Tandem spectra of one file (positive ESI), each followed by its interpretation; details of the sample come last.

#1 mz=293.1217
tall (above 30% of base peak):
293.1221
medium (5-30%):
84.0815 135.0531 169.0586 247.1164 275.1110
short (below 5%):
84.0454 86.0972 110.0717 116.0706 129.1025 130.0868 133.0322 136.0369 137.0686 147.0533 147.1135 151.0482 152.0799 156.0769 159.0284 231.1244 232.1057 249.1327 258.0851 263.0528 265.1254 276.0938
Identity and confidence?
C11H18N4NaO4+; most likely C11H18N4O4 as [M+Na]+. No structure assigned. Likely class: Carboxylic acids and derivatives. RT 40 s.

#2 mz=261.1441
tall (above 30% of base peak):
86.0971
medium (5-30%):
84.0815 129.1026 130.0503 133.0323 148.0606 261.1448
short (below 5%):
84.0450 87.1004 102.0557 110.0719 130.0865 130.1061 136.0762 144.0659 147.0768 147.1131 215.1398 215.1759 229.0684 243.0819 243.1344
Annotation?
[M+H]+, C11H20N2O5, CC(C)CC(N)C(=O)NC(CCC(=O)O)C(=O)O, Leu-Glu [level 2] No standard was run, so an isomer is possible. Compound class: Carboxylic acids and derivatives. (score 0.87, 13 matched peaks). RT 41 s.

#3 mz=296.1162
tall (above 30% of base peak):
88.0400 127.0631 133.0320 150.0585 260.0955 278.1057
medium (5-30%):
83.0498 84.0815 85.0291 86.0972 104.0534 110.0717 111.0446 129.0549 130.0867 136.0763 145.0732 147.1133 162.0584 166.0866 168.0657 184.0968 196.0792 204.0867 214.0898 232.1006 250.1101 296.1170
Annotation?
C11H22NO6S+; most likely C11H21NO6S as [M+H]+. No structure assigned. RT 41 s.
Ranked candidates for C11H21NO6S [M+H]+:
  CSCCC(NCC1(O)OC(C)C(O)C1O)C(=O)O (in silico) 15%
  CSCCC(NC1OC(C)C(O)C(O)C1O)C(=O)O (in silico) 4%
  none of these 81%

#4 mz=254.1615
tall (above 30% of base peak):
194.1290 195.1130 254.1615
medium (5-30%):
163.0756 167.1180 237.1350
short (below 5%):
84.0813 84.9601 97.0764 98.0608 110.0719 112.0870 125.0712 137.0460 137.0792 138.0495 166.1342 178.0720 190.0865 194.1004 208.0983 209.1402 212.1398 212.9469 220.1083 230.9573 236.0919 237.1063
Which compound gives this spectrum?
Ion formula C11H20N5O2+; adduct and structure open. Likely class: Carboxylic acids and derivatives. RT 42 s.

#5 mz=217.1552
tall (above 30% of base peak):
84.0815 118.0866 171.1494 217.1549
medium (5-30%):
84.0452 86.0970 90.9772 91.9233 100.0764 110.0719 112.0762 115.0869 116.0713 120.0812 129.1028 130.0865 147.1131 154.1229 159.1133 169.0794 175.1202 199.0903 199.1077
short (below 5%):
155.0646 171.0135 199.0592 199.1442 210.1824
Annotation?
C10H21N2O3+; most likely C10H20N2O3 as [M+H]+. No structure assigned. Likely class: Carboxylic acids and derivatives. RT 43 s.

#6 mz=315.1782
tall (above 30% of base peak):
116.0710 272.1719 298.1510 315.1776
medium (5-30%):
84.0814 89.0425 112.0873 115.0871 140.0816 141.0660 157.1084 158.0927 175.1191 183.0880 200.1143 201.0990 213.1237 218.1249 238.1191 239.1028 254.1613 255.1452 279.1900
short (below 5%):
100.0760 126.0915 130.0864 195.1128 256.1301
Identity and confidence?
C12H23N6O4+; most likely C12H22N6O4 as [M+H]+. No structure assigned. Likely class: Polypeptides. RT 44 s.

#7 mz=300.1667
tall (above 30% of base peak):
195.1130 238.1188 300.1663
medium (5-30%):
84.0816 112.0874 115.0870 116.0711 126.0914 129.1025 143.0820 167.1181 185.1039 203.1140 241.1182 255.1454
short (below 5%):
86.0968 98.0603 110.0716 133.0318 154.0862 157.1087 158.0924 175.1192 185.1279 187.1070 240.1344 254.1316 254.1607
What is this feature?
Level 4: C12H21N5O4 | [M+H]+. RT 49 s.

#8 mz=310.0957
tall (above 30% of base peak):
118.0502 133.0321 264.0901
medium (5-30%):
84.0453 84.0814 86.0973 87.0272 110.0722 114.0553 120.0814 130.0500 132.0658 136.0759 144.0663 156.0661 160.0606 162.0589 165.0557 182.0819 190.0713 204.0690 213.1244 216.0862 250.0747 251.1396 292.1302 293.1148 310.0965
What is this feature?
C11H20NO7S+; most likely C11H19NO7S as [M+H]+. No structure assigned. Likely class: Carboxylic acids and derivatives. RT 57 s.
Ranked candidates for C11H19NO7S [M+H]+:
  CSCCC(NC(CC(O)CC(=O)O)C(=O)O)C(=O)O (in silico) 7%
  CSCCC(NC(CCC(O)C(=O)O)C(=O)O)C(=O)O (in silico) 4%
  CSCCC(NC(C(=O)O)C(O)CCC(=O)O)C(=O)O (in silico) 3%
  none of these 86%

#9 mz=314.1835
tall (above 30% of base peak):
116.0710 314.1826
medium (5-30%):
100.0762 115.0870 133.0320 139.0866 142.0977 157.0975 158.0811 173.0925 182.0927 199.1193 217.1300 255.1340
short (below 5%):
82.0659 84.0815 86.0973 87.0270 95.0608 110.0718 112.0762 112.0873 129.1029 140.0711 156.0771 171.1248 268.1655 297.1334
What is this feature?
C13H24N5O4+; most likely C13H23N5O4 as [M+H]+. No structure assigned. Likely class: Carboxylic acids and derivatives. RT 57 s.
Ranked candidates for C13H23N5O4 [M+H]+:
  NC(N)=NCCCCC(=O)NCC(=O)N1CCCC1C(=O)O (in silico) 20%
  none of these 80%

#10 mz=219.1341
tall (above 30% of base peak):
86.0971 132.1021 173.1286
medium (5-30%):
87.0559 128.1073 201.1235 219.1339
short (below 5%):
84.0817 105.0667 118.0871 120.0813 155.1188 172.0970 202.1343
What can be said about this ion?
Serylleucine, C9H18N2O4, [M+H]+, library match (level 2). SMILES NC(CO)C(=O)NC(CC(C)C)C(=O)O A positional isomer or stereoisomer could give the same spectrum. (Organic acids and derivatives / Carboxylic acids and derivatives). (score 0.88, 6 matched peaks). RT 59 s.

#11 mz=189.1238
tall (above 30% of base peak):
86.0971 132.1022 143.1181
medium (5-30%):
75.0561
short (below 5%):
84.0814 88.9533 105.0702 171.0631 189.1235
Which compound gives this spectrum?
C8H17N2O3+; most likely C8H16N2O3 as [M+H]+. No structure assigned. Likely class: Carboxylic acids and derivatives. RT 66 s.
Ranked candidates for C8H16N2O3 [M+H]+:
  Gly-Ile, CCC(C)C(NC(=O)CN)C(=O)O 16%
  Gly-Leu, CC(C)CC(NC(=O)CN)C(=O)O 12%
  none of these 72%

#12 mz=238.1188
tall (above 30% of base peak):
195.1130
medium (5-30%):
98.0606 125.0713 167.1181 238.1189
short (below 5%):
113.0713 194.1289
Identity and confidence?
Level 4: C11H15N3O3 | [M+H]+. RT 76 s.

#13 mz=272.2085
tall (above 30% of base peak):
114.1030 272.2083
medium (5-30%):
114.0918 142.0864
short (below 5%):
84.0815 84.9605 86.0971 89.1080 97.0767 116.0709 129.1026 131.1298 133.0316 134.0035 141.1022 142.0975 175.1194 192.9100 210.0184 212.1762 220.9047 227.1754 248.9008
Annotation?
C12H26N5O2+; most likely C12H25N5O2 as [M+H]+. No structure assigned. Likely class: Carboxylic acids and derivatives. RT 116 s.
Ranked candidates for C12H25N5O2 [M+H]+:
  CC(=O)NC(C(=O)NCCCCNC(=N)N)C(C)C (in silico) 20%
  CCC(C)C(NC=O)C(=O)NCCCCNC(=N)N (in silico) 3%
  none of these 77%

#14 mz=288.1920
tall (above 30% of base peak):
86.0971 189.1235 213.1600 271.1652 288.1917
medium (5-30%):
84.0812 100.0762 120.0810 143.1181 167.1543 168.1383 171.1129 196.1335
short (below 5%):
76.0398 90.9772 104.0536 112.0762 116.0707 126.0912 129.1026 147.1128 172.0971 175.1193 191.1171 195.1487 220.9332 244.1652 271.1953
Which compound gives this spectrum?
C13H26N3O4+; most likely C13H25N3O4 as [M+H]+. No structure assigned. Likely class: Carboxylic acids and derivatives. RT 141 s.

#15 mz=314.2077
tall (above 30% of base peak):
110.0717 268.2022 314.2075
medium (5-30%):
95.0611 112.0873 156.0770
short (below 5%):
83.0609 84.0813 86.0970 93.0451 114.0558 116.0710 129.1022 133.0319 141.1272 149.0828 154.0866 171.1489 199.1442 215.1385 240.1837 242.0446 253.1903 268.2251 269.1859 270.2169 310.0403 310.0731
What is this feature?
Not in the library, but it fragments like a known compound (CCCCCCCCC(=O)NC(Cc1c[nH]cn1)C(=O)O) offset by +18.0106 = +H2O. Ion formula C15H28N3O4+. Most simply water added: a hydrated form, or a less dehydrated ion of the same compound, position undetermined. The link is tentative. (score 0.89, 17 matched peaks). RT 147 s.

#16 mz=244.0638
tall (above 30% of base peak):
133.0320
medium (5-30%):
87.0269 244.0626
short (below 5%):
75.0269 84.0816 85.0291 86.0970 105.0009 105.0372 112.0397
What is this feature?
Formula only (level 4): C10H13NO4S, [M+H]+. RT 150 s.

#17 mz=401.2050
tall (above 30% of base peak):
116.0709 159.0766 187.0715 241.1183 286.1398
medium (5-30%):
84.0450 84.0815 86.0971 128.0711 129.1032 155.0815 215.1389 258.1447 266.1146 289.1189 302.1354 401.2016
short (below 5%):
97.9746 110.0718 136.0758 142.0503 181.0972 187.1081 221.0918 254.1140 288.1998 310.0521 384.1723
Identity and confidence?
C17H29N4O7+; most likely C17H28N4O7 as [M+H]+. No structure assigned. Likely class: Carboxylic acids and derivatives. RT 167 s.

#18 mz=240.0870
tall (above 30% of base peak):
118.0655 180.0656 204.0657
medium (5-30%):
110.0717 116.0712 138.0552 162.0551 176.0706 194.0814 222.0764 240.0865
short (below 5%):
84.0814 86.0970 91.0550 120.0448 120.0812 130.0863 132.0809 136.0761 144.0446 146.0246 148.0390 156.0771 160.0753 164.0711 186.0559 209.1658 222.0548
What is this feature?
C11H14NO5+; most likely C11H13NO5 as [M+H]+. No structure assigned. RT 167 s.

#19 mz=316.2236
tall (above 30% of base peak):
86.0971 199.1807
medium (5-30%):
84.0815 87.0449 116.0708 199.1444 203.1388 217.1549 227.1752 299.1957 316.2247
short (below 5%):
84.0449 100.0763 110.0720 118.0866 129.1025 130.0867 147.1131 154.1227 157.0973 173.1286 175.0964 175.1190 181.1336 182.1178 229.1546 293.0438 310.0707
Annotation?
C15H30N3O4+; most likely C15H29N3O4 as [M+H]+. No structure assigned. RT 168 s.
Ranked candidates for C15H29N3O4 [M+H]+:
  Leu-Leu-Ala, CC(C)CC(N)C(=O)NC(CC(C)C)C(=O)NC(C)C(=O)O 13%
  Leu-Ile-Ala, CCC(C)C(NC(=O)C(N)CC(C)C)C(=O)NC(C)C(=O)O 6%
  Ile-Leu-Ala, CCC(C)C(N)C(=O)NC(CC(C)C)C(=O)NC(C)C(=O)O 5%
  Ile-Ile-Ala, CCC(C)C(N)C(=O)NC(C(=O)NC(C)C(=O)O)C(C)CC 4%
  none of these 72%

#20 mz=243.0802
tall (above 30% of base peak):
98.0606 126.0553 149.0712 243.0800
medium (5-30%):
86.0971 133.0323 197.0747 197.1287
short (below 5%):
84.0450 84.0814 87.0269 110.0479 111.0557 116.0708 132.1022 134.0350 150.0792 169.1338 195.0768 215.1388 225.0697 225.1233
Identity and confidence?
C10H15N2O3S+; most likely C10H14N2O3S as [M+H]+. No structure assigned. Likely class: Carboxylic acids and derivatives. RT 171 s.

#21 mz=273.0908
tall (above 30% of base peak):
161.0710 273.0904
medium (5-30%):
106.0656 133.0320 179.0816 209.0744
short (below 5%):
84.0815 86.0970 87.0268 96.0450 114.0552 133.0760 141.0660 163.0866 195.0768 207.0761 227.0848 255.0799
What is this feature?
C11H17N2O4S+; most likely C11H16N2O4S as [M+H]+. No structure assigned. Likely class: Carboxylic acids and derivatives. RT 172 s.

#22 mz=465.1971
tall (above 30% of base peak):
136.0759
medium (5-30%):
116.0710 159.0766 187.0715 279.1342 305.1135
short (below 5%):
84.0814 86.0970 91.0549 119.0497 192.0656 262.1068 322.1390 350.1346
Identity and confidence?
C21H29N4O8+; most likely C21H28N4O8 as [M+H]+. No structure assigned. RT 178 s.

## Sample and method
Organism or sample type: Mus musculus
Mass spectrometer: Q Exactive
Study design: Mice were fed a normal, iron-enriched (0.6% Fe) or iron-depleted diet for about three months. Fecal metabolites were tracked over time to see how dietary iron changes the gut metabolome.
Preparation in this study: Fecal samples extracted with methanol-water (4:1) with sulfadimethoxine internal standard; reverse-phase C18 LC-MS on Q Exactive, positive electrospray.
Extract: methanol-water (4:1)
Treatment: iron-deficient diet
Time: day 75
Method: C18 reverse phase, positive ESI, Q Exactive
Material: feces
Health: healthy
Dataset: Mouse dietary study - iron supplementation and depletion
